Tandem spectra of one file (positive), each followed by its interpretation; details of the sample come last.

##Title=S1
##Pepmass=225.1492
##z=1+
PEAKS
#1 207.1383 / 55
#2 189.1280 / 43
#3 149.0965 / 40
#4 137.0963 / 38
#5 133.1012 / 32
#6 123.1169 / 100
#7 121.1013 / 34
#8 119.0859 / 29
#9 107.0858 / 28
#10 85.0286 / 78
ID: Composition C13H21O3+; not identified further. It comes off at 2.2 min.
Peak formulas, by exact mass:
m/z 207.1383 C13H19O2+ (loss of H2O)
m/z 189.1280 C13H17O+ (loss of 2 H2O)
m/z 149.0965 C10H13O+ (loss of C3H8O2)
m/z 137.0963 C9H13O+ (loss of C4H8O2)
m/z 133.1012 C10H13+ (loss of C3H8O3)
m/z 123.1169 C9H15+ (loss of C4H6O3)
m/z 121.1013 C9H13+ (loss of C4H8O3)
m/z 119.0859 C9H11+ (loss of C4H10O3)
m/z 107.0858 C8H11+ (loss of C5H10O3)
m/z 85.0286 C4H5O2+ (loss of C9H16O)

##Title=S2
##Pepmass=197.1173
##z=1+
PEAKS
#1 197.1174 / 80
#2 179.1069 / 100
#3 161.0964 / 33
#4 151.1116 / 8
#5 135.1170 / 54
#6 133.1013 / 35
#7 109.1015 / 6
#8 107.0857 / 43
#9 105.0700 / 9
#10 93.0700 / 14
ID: Loliolide, C11H16O3, [M+H]+, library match (level 2). SMILES CC12CC(O)CC(C)(C)C1=CC(=O)O2. Class: Organoheterocyclic compounds > Benzofurans. It comes off at 2.3 min.
Peak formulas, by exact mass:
m/z 197.1174 C11H17O3+ (precursor)
m/z 179.1069 C11H15O2+ (loss of H2O)
m/z 161.0964 C11H13O+ (loss of 2 H2O)
m/z 151.1116 C10H15O+ (loss of CH2O2)
m/z 135.1170 C10H15+ (loss of CH2O3)
m/z 133.1013 C10H13+ (loss of CH2O2 + H2O)
m/z 109.1015 C8H13+ (loss of C3H4O3)
m/z 107.0857 C8H11+ (loss of C3H6O3)
m/z 105.0700 C8H9+ (loss of C3H8O3)
m/z 93.0700 C7H9+ (loss of C4H8O3)

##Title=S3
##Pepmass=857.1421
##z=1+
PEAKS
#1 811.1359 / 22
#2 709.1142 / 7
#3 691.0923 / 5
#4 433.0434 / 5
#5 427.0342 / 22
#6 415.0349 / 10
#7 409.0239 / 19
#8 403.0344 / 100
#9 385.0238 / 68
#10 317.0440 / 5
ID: Unassigned. It comes off at 2.3 min.

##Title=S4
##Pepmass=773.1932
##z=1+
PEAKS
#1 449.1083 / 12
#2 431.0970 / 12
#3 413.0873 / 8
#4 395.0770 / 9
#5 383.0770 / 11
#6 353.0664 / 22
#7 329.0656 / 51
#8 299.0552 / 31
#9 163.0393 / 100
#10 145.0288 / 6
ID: Ion C36H37O19+, likely [M+H]+ of C36H36O19; structure open. Class: Flavonoids. It comes off at 2.4 min.
Peak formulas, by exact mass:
m/z 449.1083 C21H21O11+
m/z 431.0970 C21H19O10+
m/z 413.0873 C21H17O9+
m/z 395.0770 C21H15O8+
m/z 383.0770 C20H15O8+
m/z 353.0664 C19H13O7+
m/z 329.0656 C17H13O7+
m/z 299.0552 C16H11O6+
m/z 163.0393 C9H7O3+
m/z 145.0288 C9H5O2+
Ranked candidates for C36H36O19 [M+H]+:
O=C(C=Cc1ccc(O)c(O)c1)OCC1OC(OC2C(c3c(O)cc4oc(-c5ccc(O)c(O)c5)cc(=O)c4c3O)OC(CO)C(O)C2O)C(O)C(O)C1O (in silico) (14%)
O=C(C=Cc1ccc(O)c(O)c1)OCC1OC(Oc2cc3oc(-c4ccc(O)c(O)c4)cc(=O)c3c(O)c2C2OC(CO)C(O)C(O)C2O)C(O)C(O)C1O (in silico) (6%)
something else (80%)

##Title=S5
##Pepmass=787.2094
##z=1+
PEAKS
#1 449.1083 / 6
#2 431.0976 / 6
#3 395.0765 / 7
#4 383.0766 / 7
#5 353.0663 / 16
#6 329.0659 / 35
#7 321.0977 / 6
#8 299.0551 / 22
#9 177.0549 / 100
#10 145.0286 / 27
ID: [M+H]+ of C37H38O19: COc1cc(C=CC(=O)OCC2OC(OC3C(c4c(O)cc5oc(-c6ccc(O)c(O)c6)cc(=O)c5c4O)OC(CO)C(O)C3O)C(O)C(O)C2O)ccc1O, or an isomer much like it. Class: Flavonoids. It comes off at 2.4 min.
Peak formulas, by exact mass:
m/z 449.1083 C21H21O11+
m/z 431.0976 C21H19O10+
m/z 395.0765 C21H15O8+
m/z 383.0766 C20H15O8+
m/z 353.0663 C19H13O7+
m/z 329.0659 C17H13O7+
m/z 321.0977 C16H17O7+
m/z 299.0551 C16H11O6+
m/z 177.0549 C10H9O3+
m/z 145.0286 C9H5O2+
Ranked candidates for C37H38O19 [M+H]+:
COc1cc(C=CC(=O)OCC2OC(OC3C(c4c(O)cc5oc(-c6ccc(O)c(O)c6)cc(=O)c5c4O)OC(CO)C(O)C3O)C(O)C(O)C2O)ccc1O (19%)
7-O-(6-feruoylglucosyl)isoorientin, COc1cc(C=CC(=O)OCC2OC(Oc3cc4oc(-c5ccc(O)c(O)c5)cc(=O)c4c(O)c3C3OC(CO)C(O)C(O)C3O)C(O)C(O)C2O)ccc1O (8%)
something else (73%)

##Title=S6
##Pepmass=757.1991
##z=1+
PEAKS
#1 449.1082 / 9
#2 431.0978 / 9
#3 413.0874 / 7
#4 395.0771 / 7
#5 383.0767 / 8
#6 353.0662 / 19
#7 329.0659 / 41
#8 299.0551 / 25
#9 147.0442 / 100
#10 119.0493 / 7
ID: Tentative: Isoorientin-2''-O-(6'''-(E)-P-coumaroyl)-glucoside (C36H36O18, [M+H]+), C(OC(=O)C=Cc1ccc(O)cc1)C1OC(OC2C(c3c(O)cc4oc(-c5ccc(O)c(O)c5)cc(=O)c4c3O)OC(CO)C(O)C2O)C(O)C(O)C1O, or a close isomer. Compound class: Flavonoids. It comes off at 2.4 min.
Peak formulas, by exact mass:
m/z 449.1082 C21H21O11+
m/z 413.0874 C21H17O9+
m/z 383.0767 C20H15O8+
m/z 353.0662 C19H13O7+
m/z 329.0659 C17H13O7+
m/z 299.0551 C16H11O6+
m/z 147.0442 C9H7O2+

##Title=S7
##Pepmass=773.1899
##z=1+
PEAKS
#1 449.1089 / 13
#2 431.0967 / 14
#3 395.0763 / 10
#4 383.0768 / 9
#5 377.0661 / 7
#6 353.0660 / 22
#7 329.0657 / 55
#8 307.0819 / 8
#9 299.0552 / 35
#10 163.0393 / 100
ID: Ion C36H37O19+, likely [M+H]+ of C36H36O19; structure open. Class: Flavonoids. It comes off at 2.5 min.
Peak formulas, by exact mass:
m/z 449.1089 C21H21O11+
m/z 431.0967 C21H19O10+
m/z 395.0763 C21H15O8+
m/z 383.0768 C20H15O8+
m/z 377.0661 C21H13O7+
m/z 353.0660 C19H13O7+
m/z 329.0657 C17H13O7+
m/z 307.0819 C15H15O7+
m/z 299.0552 C16H11O6+
m/z 163.0393 C9H7O3+
Ranked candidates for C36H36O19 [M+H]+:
O=C(C=Cc1ccc(O)c(O)c1)OCC1OC(OC2C(c3c(O)cc4oc(-c5ccc(O)c(O)c5)cc(=O)c4c3O)OC(CO)C(O)C2O)C(O)C(O)C1O (in silico) (14%)
O=C(C=Cc1ccc(O)c(O)c1)OCC1OC(Oc2cc3oc(-c4ccc(O)c(O)c4)cc(=O)c3c(O)c2C2OC(CO)C(O)C(O)C2O)C(O)C(O)C1O (in silico) (6%)
something else (80%)

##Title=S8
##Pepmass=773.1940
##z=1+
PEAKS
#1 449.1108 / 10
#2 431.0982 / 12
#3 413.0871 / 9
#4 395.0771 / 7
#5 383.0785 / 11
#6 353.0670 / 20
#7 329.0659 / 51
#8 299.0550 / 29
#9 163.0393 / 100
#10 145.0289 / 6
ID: Ion C36H37O19+, likely [M+H]+ of C36H36O19; structure open. Class: Flavonoids. It comes off at 2.5 min.
Peak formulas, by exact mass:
m/z 431.0982 C21H19O10+
m/z 413.0871 C21H17O9+
m/z 395.0771 C21H15O8+
m/z 353.0670 C19H13O7+
m/z 329.0659 C17H13O7+
m/z 299.0550 C16H11O6+
m/z 163.0393 C9H7O3+
m/z 145.0289 C9H5O2+
Ranked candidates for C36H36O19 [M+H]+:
O=C(C=Cc1ccc(O)c(O)c1)OCC1OC(OC2C(c3c(O)cc4oc(-c5ccc(O)c(O)c5)cc(=O)c4c3O)OC(CO)C(O)C2O)C(O)C(O)C1O (in silico) (14%)
O=C(C=Cc1ccc(O)c(O)c1)OCC1OC(Oc2cc3oc(-c4ccc(O)c(O)c4)cc(=O)c3c(O)c2C2OC(CO)C(O)C(O)C2O)C(O)C(O)C1O (in silico) (6%)
something else (80%)

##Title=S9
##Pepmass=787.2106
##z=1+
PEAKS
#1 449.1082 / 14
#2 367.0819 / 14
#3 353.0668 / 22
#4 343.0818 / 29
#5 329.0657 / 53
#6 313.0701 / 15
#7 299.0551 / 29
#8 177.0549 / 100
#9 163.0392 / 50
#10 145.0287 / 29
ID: Ion C37H39O19+, likely [M+H]+ of C37H38O19; structure open. Class: Flavonoids. It comes off at 2.6 min.
Peak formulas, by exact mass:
m/z 449.1082 C21H21O11+
m/z 367.0819 C20H15O7+
m/z 353.0668 C19H13O7+
m/z 343.0818 C18H15O7+
m/z 329.0657 C17H13O7+
m/z 313.0701 C17H13O6+
m/z 299.0551 C16H11O6+
m/z 177.0549 C10H9O3+
m/z 163.0392 C9H7O3+
m/z 145.0287 C9H5O2+
Ranked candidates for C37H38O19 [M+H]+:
COc1cc(C=CC(=O)OCC2OC(OC3C(c4c(O)cc5oc(-c6ccc(O)c(O)c6)cc(=O)c5c4O)OC(CO)C(O)C3O)C(O)C(O)C2O)ccc1O (16%)
7-O-(6-feruoylglucosyl)isoorientin, COc1cc(C=CC(=O)OCC2OC(Oc3cc4oc(-c5ccc(O)c(O)c5)cc(=O)c4c(O)c3C3OC(CO)C(O)C(O)C3O)C(O)C(O)C2O)ccc1O (8%)
something else (76%)

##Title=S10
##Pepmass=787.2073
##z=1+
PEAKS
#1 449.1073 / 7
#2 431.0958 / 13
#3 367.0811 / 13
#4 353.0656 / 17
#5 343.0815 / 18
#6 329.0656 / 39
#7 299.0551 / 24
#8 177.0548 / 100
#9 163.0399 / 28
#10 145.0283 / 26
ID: Ion C37H39O19+, likely [M+H]+ of C37H38O19; structure open. Class: Flavonoids. It comes off at 2.6 min.
Peak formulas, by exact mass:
m/z 449.1073 C21H21O11+
m/z 367.0811 C20H15O7+
m/z 353.0656 C19H13O7+
m/z 343.0815 C18H15O7+
m/z 329.0656 C17H13O7+
m/z 299.0551 C16H11O6+
m/z 177.0548 C10H9O3+
m/z 163.0399 C9H7O3+
m/z 145.0283 C9H5O2+
Ranked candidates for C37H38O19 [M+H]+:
COc1cc(C=CC(=O)OCC2OC(OC3C(c4c(O)cc5oc(-c6ccc(O)c(O)c6)cc(=O)c5c4O)OC(CO)C(O)C3O)C(O)C(O)C2O)ccc1O (16%)
7-O-(6-feruoylglucosyl)isoorientin, COc1cc(C=CC(=O)OCC2OC(Oc3cc4oc(-c5ccc(O)c(O)c5)cc(=O)c4c(O)c3C3OC(CO)C(O)C(O)C3O)C(O)C(O)C2O)ccc1O (8%)
something else (76%)

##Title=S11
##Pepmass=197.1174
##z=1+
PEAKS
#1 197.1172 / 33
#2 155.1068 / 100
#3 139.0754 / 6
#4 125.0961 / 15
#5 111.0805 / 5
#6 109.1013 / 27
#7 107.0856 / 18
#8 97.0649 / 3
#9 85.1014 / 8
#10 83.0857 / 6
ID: Composition C11H17O3+; not identified further. It comes off at 2.7 min.
Peak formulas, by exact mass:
m/z 197.1172 C11H17O3+ (precursor)
m/z 155.1068 C9H15O2+ (loss of C2H2O)
m/z 139.0754 C8H11O2+ (loss of C3H6O)
m/z 125.0961 C8H13O+ (loss of C3H4O2)
m/z 111.0805 C7H11O+ (loss of C4H6O2)
m/z 109.1013 C8H13+ (loss of C3H4O3)
m/z 107.0856 C8H11+ (loss of C3H6O3)
m/z 85.1014 C6H13+ (loss of C5H4O3)
m/z 83.0857 C6H11+ (loss of C5H6O3)

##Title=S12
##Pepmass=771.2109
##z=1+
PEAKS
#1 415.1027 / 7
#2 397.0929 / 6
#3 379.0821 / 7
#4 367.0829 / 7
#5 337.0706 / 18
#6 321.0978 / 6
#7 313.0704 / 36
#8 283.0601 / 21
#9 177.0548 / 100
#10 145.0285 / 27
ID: Composition C37H39O18+; not identified further. Class: Flavonoids. It comes off at 2.7 min.
Peak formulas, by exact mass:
m/z 415.1027 C21H19O9+
m/z 397.0929 C21H17O8+
m/z 379.0821 C21H15O7+
m/z 337.0706 C19H13O6+
m/z 321.0978 C16H17O7+
m/z 313.0704 C17H13O6+
m/z 283.0601 C16H11O5+
m/z 177.0548 C10H9O3+
m/z 145.0285 C9H5O2+

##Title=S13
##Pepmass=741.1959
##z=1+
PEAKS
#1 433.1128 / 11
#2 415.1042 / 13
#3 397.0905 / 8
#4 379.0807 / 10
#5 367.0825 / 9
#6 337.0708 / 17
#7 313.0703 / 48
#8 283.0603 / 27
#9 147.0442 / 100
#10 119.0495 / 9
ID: Not annotated. It comes off at 2.7 min.

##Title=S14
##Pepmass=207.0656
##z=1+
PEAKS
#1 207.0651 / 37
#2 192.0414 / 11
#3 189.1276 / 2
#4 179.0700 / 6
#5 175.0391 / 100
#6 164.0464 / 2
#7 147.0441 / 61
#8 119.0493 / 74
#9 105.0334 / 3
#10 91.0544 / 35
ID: Composition C11H11O4+; not identified further. It comes off at 2.7 min.
Peak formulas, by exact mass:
m/z 207.0651 C11H11O4+ (precursor)
m/z 192.0414 C10H8O4+•
m/z 179.0700 C10H11O3+ (loss of CO)
m/z 175.0391 C10H7O3+ (loss of CH4O)
m/z 147.0441 C9H7O2+ (loss of C2H4O2)
m/z 119.0493 C8H7O+ (loss of C3H4O3)
m/z 91.0544 C7H7+ (loss of C4H4O4)

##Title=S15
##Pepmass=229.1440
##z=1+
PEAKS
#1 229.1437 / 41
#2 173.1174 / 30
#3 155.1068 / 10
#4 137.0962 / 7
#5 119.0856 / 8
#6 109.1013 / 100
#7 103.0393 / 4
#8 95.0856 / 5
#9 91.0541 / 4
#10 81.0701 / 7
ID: Composition C12H21O4+; not identified further. It comes off at 2.8 min.
Peak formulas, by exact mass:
m/z 229.1437 C12H21O4+ (precursor)
m/z 173.1174 C9H17O3+ (loss of C3H4O)
m/z 155.1068 C9H15O2+ (loss of C3H6O2)
m/z 137.0962 C9H13O+ (loss of C3H8O3)
m/z 119.0856 C9H11+ (loss of C3H10O4)
m/z 109.1013 C8H13+ (loss of C4H8O4)
m/z 95.0856 C7H11+ (loss of C5H10O4)
m/z 91.0541 C7H7+ (loss of C5H14O4)
m/z 81.0701 C6H9+ (loss of C6H12O4)

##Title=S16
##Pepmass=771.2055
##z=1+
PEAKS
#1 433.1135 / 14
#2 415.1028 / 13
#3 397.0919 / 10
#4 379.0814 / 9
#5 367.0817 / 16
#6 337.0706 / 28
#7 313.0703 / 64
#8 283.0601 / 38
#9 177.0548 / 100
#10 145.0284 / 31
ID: Unknown. It comes off at 2.8 min.

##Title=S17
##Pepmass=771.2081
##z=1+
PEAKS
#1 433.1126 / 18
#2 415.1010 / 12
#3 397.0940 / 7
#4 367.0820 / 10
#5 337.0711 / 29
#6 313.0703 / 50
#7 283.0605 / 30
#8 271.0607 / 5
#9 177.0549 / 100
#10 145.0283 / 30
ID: Unknown. It comes off at 2.8 min.

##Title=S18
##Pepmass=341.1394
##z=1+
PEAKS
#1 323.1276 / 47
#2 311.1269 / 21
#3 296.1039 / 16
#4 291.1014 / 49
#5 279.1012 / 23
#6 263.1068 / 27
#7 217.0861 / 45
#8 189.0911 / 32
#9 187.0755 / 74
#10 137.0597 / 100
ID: Composition C20H21O5+; not identified further. It comes off at 2.9 min.
Peak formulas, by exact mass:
m/z 323.1276 C20H19O4+ (loss of H2O)
m/z 311.1269 C19H19O4+ (loss of CH2O)
m/z 296.1039 C18H16O4+•
m/z 291.1014 C19H15O3+ (loss of CH6O2)
m/z 279.1012 C18H15O3+ (loss of C2H6O2)
m/z 263.1068 C18H15O2+ (loss of C2H6O3)
m/z 217.0861 C13H13O3+ (loss of C7H8O2)
m/z 189.0911 C12H13O2+ (loss of C8H8O3)
m/z 187.0755 C12H11O2+ (loss of C8H10O3)
m/z 137.0597 C8H9O2+

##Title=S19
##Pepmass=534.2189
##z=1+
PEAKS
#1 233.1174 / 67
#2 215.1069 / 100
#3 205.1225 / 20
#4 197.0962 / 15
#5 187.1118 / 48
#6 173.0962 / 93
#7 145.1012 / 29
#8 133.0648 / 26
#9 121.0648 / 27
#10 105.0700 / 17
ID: Ion C23H36NO13+, likely [M+NH4]+ of C23H32O13; structure open. It comes off at 3.0 min.
Peak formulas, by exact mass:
m/z 233.1174 C14H17O3+
m/z 215.1069 C14H15O2+
m/z 205.1225 C13H17O2+
m/z 197.0962 C14H13O+
m/z 187.1118 C13H15O+
m/z 173.0962 C12H13O+
m/z 145.1012 C11H13+
m/z 133.0648 C9H9O+
m/z 121.0648 C8H9O+
m/z 105.0700 C8H9+

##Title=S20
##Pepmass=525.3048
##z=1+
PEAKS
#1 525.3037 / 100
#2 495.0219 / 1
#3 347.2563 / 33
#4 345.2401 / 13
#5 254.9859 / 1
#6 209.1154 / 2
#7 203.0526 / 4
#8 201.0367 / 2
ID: Ion C26H46NaO9+, likely [M+Na]+ of C26H46O9; structure open. It comes off at 3.0 min.
Peak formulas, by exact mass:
m/z 525.3037 C26H46NaO9+ (precursor)
m/z 347.2563 C20H36NaO3+ (loss of C6H10O6)
m/z 345.2401 C20H34NaO3+ (loss of C6H12O6)
m/z 209.1154 C10H18NaO3+
m/z 203.0526 C6H12NaO6+
m/z 201.0367 C6H10NaO6+

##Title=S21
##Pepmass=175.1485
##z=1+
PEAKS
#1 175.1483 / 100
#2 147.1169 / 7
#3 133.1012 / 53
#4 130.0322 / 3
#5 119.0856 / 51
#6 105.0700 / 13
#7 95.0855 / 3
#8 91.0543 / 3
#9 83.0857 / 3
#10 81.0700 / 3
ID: Composition C13H19+; not identified further. It comes off at 3.0 min.
Peak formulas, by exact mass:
m/z 175.1483 C13H19+ (precursor)
m/z 147.1169 C11H15+ (loss of C2H4)
m/z 133.1012 C10H13+ (loss of C3H6)
m/z 119.0856 C9H11+ (loss of C4H8)
m/z 105.0700 C8H9+ (loss of C5H10)
m/z 95.0855 C7H11+ (loss of C6H8)
m/z 91.0543 C7H7+ (loss of C6H12)
m/z 83.0857 C6H11+ (loss of C7H8)
m/z 81.0700 C6H9+ (loss of C7H10)
Ranked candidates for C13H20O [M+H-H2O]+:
2,5,5-trimethyl-1,3,6,7-tetrahydronaphthalen-2-ol, CC1(O)CC=C2C(=CCCC2(C)C)C1 (12%)
CC1=CC2=CC(O)CC(C)(C)C2CC1 (in silico) (3%)
something else (85%)

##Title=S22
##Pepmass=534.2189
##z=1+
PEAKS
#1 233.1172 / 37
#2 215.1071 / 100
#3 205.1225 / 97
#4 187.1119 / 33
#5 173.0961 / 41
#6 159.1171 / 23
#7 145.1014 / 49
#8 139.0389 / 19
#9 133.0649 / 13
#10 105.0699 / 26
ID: Ion C23H36NO13+, likely [M+NH4]+ of C23H32O13; structure open. It comes off at 3.0 min.
Peak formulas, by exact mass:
m/z 233.1172 C14H17O3+
m/z 215.1071 C14H15O2+
m/z 205.1225 C13H17O2+
m/z 187.1119 C13H15O+
m/z 173.0961 C12H13O+
m/z 159.1171 C12H15+
m/z 145.1014 C11H13+
m/z 139.0389 C7H7O3+
m/z 133.0649 C9H9O+
m/z 105.0699 C8H9+

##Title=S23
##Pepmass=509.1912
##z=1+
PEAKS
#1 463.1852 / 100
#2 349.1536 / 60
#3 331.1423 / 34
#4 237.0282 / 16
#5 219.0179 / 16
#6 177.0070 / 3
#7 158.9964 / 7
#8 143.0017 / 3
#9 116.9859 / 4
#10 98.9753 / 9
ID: No confident match or formula. It comes off at 3.1 min.

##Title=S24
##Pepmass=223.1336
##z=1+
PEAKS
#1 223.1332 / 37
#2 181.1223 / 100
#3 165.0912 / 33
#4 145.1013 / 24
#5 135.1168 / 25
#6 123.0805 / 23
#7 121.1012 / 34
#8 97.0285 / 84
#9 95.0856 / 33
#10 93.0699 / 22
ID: Composition C13H19O3+; not identified further. It comes off at 3.8 min.
Peak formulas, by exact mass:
m/z 223.1332 C13H19O3+ (precursor)
m/z 181.1223 C11H17O2+ (loss of C2H2O)
m/z 165.0912 C10H13O2+ (loss of C3H6O)
m/z 145.1013 C11H13+ (loss of C2H6O3)
m/z 135.1168 C10H15+ (loss of C3H4O3)
m/z 123.0805 C8H11O+ (loss of C5H8O2)
m/z 121.1012 C9H13+ (loss of C4H6O3)
m/z 97.0285 C5H5O2+ (loss of C8H14O)
m/z 95.0856 C7H11+ (loss of C6H8O3)
m/z 93.0699 C7H9+ (loss of C6H10O3)

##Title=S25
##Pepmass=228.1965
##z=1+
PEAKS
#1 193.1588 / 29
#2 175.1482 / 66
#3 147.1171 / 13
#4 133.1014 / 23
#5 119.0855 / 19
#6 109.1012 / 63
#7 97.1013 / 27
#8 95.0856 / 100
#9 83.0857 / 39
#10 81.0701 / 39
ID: Composition C13H26NO2+; not identified further. Class: Fatty Acyls. It comes off at 4.0 min.
Peak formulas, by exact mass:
m/z 193.1588 C13H21O+ (loss of H2O + NH3)
m/z 175.1482 C13H19+ (loss of 2 H2O + NH3)
m/z 147.1171 C11H15+ (loss of C2H11NO2)
m/z 133.1014 C10H13+ (loss of C3H13NO2)
m/z 119.0855 C9H11+ (loss of C4H15NO2)
m/z 109.1012 C8H13+ (loss of C5H13NO2)
m/z 97.1013 C7H13+ (loss of C6H13NO2)
m/z 95.0856 C7H11+ (loss of C6H15NO2)
m/z 83.0857 C6H11+ (loss of C7H15NO2)
m/z 81.0701 C6H9+ (loss of C7H17NO2)

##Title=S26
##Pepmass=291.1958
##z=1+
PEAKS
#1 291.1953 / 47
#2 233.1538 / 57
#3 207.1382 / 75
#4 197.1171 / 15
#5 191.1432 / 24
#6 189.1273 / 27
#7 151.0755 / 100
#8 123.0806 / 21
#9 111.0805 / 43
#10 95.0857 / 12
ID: Composition C18H27O3+; not identified further. It comes off at 4.1 min.
Peak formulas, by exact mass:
m/z 291.1953 C18H27O3+ (precursor)
m/z 233.1538 C15H21O2+ (loss of C3H6O)
m/z 207.1382 C13H19O2+ (loss of C5H8O)
m/z 197.1171 C11H17O3+ (loss of C7H10)
m/z 191.1432 C13H19O+ (loss of C5H8O2)
m/z 189.1273 C13H17O+ (loss of C5H10O2)
m/z 151.0755 C9H11O2+ (loss of C9H16O)
m/z 123.0806 C8H11O+ (loss of C10H16O2)
m/z 111.0805 C7H11O+ (loss of C11H16O2)
m/z 95.0857 C7H11+ (loss of C11H16O3)

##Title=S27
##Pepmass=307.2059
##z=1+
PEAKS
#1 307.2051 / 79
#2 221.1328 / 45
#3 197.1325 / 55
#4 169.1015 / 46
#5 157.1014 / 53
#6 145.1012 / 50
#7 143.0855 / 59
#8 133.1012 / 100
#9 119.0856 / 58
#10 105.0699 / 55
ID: Tentative composition C22H27O+. It comes off at 4.5 min.
Peak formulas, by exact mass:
m/z 307.2051 C22H27O+ (precursor)
m/z 221.1328 C17H17+ (loss of C5H10O)
m/z 197.1325 C15H17+ (loss of C7H10O)
m/z 169.1015 C13H13+ (loss of C9H14O)
m/z 157.1014 C12H13+ (loss of C10H14O)
m/z 145.1012 C11H13+ (loss of C11H14O)
m/z 143.0855 C11H11+ (loss of C11H16O)
m/z 133.1012 C10H13+ (loss of C12H14O)
m/z 119.0856 C9H11+ (loss of C13H16O)
m/z 105.0699 C8H9+

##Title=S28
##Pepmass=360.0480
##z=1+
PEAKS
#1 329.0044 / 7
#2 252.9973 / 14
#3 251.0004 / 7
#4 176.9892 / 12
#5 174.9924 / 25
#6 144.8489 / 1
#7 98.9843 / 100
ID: Unknown. It comes off at 4.6 min.

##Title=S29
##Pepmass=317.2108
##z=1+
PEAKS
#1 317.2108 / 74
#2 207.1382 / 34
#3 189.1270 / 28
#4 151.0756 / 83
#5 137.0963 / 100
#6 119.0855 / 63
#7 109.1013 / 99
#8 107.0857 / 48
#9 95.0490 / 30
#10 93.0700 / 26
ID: Ion C20H29O3+, likely [M+H]+ of C20H28O3; structure open. It comes off at 4.7 min.
Peak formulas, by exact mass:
m/z 317.2108 C20H29O3+ (precursor)
m/z 207.1382 C13H19O2+ (loss of C7H10O)
m/z 189.1270 C13H17O+ (loss of C7H12O2)
m/z 151.0756 C9H11O2+ (loss of C11H18O)
m/z 137.0963 C9H13O+ (loss of C11H16O2)
m/z 119.0855 C9H11+ (loss of C11H18O3)
m/z 109.1013 C8H13+
m/z 107.0857 C8H11+
m/z 95.0490 C6H7O+
m/z 93.0700 C7H9+
Ranked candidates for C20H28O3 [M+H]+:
hydroxyretinoate, CC(C=CC1=C(C)C(O)CCC1(C)C)=CC=CC(C)=CC(=O)O (18%)
CC(C=CC1=C(C)C(=O)C(O)CC1(C)C)=CC=CC(C)=CCO (7%)
CC(C=CC=C(C)C=CC(=O)C1(C)CC(O)CC1(C)C)=CC=O (5%)
CC(C=CC=C(C)C=CC12OC1(C)CC(O)CC2(C)C)=CC=O (in silico) (3%)
something else (67%)

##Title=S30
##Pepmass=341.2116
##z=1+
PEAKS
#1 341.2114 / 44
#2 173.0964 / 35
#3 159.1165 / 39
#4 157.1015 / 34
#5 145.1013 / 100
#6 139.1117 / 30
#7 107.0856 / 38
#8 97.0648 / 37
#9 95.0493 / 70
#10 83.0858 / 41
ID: Composition C22H29O3+; not identified further. It comes off at 4.7 min.
Peak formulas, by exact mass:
m/z 341.2114 C22H29O3+ (precursor)
m/z 173.0964 C12H13O+ (loss of C10H16O2)
m/z 159.1165 C12H15+ (loss of C10H14O3)
m/z 157.1015 C12H13+ (loss of C10H16O3)
m/z 145.1013 C11H13+ (loss of C11H16O3)
m/z 139.1117 C9H15O+
m/z 107.0856 C8H11+
m/z 97.0648 C6H9O+
m/z 95.0493 C6H7O+
m/z 83.0858 C6H11+

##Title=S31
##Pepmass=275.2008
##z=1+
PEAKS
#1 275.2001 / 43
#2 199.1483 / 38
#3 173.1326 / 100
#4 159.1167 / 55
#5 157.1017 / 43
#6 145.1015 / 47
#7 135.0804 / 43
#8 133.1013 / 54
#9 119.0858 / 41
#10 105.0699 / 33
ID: Composition C18H27O2+; not identified further. Class: Prenol lipids. It comes off at 4.7 min.
Peak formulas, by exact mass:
m/z 275.2001 C18H27O2+ (precursor)
m/z 199.1483 C15H19+ (loss of C3H8O2)
m/z 173.1326 C13H17+ (loss of C5H10O2)
m/z 159.1167 C12H15+ (loss of C6H12O2)
m/z 157.1017 C12H13+ (loss of C6H14O2)
m/z 145.1015 C11H13+ (loss of C7H14O2)
m/z 135.0804 C9H11O+ (loss of C9H16O)
m/z 133.1013 C10H13+ (loss of C8H14O2)
m/z 119.0858 C9H11+ (loss of C9H16O2)
m/z 105.0699 C8H9+ (loss of C10H18O2)

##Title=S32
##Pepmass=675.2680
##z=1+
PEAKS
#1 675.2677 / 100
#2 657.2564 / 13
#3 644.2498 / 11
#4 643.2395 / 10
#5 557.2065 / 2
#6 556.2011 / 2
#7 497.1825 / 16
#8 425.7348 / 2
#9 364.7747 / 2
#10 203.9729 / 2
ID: No confident match or formula. It comes off at 4.8 min.

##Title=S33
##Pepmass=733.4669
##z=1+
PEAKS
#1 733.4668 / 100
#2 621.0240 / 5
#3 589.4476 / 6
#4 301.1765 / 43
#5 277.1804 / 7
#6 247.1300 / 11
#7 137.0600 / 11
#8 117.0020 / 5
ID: Unassigned. It comes off at 4.8 min.

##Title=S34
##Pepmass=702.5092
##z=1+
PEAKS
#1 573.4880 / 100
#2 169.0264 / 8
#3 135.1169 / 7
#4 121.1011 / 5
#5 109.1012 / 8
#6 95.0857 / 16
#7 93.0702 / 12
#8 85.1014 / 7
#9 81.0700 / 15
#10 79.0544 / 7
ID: Composition C38H73NO8P+; not identified further. Class: Glycerophospholipids. It comes off at 4.9 min.
Peak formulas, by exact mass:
m/z 573.4880 C37H65O4+ (loss of CH8NO4P)
m/z 169.0264 C4H10O5P+
m/z 135.1169 C10H15+
m/z 121.1011 C9H13+
m/z 109.1012 C8H13+
m/z 95.0857 C7H11+
m/z 93.0702 C7H9+
m/z 85.1014 C6H13+
m/z 81.0700 C6H9+
m/z 79.0544 C6H7+

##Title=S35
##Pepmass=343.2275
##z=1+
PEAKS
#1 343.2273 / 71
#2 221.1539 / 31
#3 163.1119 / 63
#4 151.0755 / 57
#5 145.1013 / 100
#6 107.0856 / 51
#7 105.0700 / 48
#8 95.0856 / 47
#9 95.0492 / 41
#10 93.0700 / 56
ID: Composition C22H31O3+; not identified further. It comes off at 4.9 min.
Peak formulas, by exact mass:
m/z 343.2273 C22H31O3+ (precursor)
m/z 221.1539 C14H21O2+ (loss of C8H10O)
m/z 163.1119 C11H15O+ (loss of C11H16O2)
m/z 151.0755 C9H11O2+ (loss of C13H20O)
m/z 145.1013 C11H13+ (loss of C11H18O3)
m/z 107.0856 C8H11+
m/z 105.0700 C8H9+
m/z 95.0856 C7H11+
m/z 95.0492 C6H7O+
m/z 93.0700 C7H9+

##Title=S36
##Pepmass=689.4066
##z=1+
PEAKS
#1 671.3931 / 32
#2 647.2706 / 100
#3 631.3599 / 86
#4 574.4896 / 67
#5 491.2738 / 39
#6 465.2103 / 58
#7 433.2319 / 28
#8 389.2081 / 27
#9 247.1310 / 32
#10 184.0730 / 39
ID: Unknown. It comes off at 4.9 min.

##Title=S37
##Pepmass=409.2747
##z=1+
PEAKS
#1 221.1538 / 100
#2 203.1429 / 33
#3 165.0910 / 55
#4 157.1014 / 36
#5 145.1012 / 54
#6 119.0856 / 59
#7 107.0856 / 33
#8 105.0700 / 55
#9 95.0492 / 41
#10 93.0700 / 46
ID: Composition C27H37O3+; not identified further. Class: Prenol lipids. It comes off at 5.0 min.
Peak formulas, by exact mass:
m/z 221.1538 C14H21O2+ (loss of C13H16O)
m/z 203.1429 C14H19O+
m/z 165.0910 C10H13O2+
m/z 157.1014 C12H13+
m/z 145.1012 C11H13+
m/z 119.0856 C9H11+
m/z 107.0856 C8H11+
m/z 105.0700 C8H9+
m/z 95.0492 C6H7O+
m/z 93.0700 C7H9+

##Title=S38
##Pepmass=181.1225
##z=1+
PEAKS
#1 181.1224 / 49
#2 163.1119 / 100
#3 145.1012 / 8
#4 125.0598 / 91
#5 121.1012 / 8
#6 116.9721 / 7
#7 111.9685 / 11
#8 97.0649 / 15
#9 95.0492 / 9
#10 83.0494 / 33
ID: Composition C11H17O2+; not identified further. It comes off at 5.0 min.
Peak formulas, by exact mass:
m/z 181.1224 C11H17O2+ (precursor)
m/z 163.1119 C11H15O+ (loss of H2O)
m/z 145.1012 C11H13+ (loss of 2 H2O)
m/z 125.0598 C7H9O2+ (loss of C4H8)
m/z 121.1012 C9H13+ (loss of C2H4O2)
m/z 97.0649 C6H9O+ (loss of C5H8O)
m/z 95.0492 C6H7O+ (loss of C5H10O)
m/z 83.0494 C5H7O+ (loss of C6H10O)

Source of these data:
Organism or sample type: Cucumis melo (melon)
Instrument: Q Exactive
This injection: material: leaves; time: 5 days; treatment: co-inoculation Pseudomonas chlororaphis 1606 + Bacillus subtilis triple mutant
Project: bacterized leaves
